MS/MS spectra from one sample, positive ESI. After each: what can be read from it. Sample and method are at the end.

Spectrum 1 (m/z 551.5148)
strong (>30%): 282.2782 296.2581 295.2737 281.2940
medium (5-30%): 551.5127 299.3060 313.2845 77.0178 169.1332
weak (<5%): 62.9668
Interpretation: Tentative composition C34H67N2O3+. (p = 0.84). Elutes at 6.3 min.
Fragment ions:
551.5127 = precursor
313.2845 = C18H37N2O2+
299.3060 = C18H39N2O+
296.2581 = C18H34NO2+
295.2737 = C18H35N2O+
282.2782 = C18H36NO+
281.2940 = C18H37N2+
169.1332 = C9H17N2O+

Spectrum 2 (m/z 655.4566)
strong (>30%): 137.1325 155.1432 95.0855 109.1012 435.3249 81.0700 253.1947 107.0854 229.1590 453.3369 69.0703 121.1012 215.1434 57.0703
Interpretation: Tentative composition C40H63O7+. (p = 0.79). Elutes at 5.5 min.
Fragment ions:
453.3369 = C30H45O3+
435.3249 = C30H43O2+
253.1947 = C19H25+
229.1590 = C16H21O+
215.1434 = C15H19O+
155.1432 = C10H19O+
137.1325 = C10H17+
121.1012 = C9H13+
109.1012 = C8H13+
107.0854 = C8H11+
95.0855 = C7H11+
81.0700 = C6H9+
69.0703 = C5H9+
57.0703 = C4H9+

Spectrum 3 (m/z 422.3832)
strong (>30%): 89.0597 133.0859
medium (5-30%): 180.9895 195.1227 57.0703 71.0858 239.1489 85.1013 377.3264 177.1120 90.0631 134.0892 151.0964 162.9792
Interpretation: Likely formula C23H48O5 ([M+NH4]+, ion C23H52NO5+). Class: Organooxygen compounds. (p = 0.93). Elutes at 5.1 min.
Candidates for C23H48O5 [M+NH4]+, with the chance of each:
2-[2-[2-(2-pentadecoxyethoxy)ethoxy]ethoxy]ethanol, CCCCCCCCCCCCCCCOCCOCCOCCOCCO: 59%
other: 41%
Fragment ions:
377.3264 = C21H45O5+ loss of C2H7N
195.1227 = C8H19O5+
151.0964 = C6H15O4+
85.1013 = C6H13+
71.0858 = C5H11+
57.0703 = C4H9+

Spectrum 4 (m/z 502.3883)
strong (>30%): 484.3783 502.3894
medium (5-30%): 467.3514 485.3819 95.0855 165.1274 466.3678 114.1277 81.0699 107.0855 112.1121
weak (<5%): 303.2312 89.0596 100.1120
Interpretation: The ion is C31H52NO4+. (p = 0.99). Elutes at 5.1 min.
Fragment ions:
502.3894 = precursor
484.3783 = C31H50NO3+ loss of H2O
467.3514 = C31H47O3+ loss of H2O + NH3
466.3678 = C31H48NO2+ loss of 2 H2O
303.2312 = C20H31O2+
165.1274 = C11H17O+
114.1277 = C7H16N+
112.1121 = C7H14N+
107.0855 = C8H11+
100.1120 = C6H14N+
95.0855 = C7H11+
81.0699 = C6H9+

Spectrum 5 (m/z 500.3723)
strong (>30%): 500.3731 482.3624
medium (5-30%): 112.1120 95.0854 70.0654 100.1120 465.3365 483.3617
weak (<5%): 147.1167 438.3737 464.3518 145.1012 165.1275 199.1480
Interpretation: The ion is C31H50NO4+. (p = 0.93). Elutes at 5.0 min.
Fragment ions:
500.3731 = precursor
482.3624 = C31H48NO3+ loss of H2O
465.3365 = C31H45O3+ loss of H2O + NH3
464.3518 = C31H46NO2+ loss of 2 H2O
438.3737 = C30H48NO+ loss of CH2O3
199.1480 = C15H19+
165.1275 = C11H17O+
147.1167 = C11H15+
145.1012 = C11H13+
112.1120 = C7H14N+
100.1120 = C6H14N+
95.0854 = C7H11+
70.0654 = C4H8N+

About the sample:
Source given for the study: environmental samples
Instrument: Q Exactive
Preparation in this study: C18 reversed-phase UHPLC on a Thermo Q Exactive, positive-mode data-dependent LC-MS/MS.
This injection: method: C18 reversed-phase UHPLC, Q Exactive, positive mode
Title: EMP 500 Metabolomics
Keywords: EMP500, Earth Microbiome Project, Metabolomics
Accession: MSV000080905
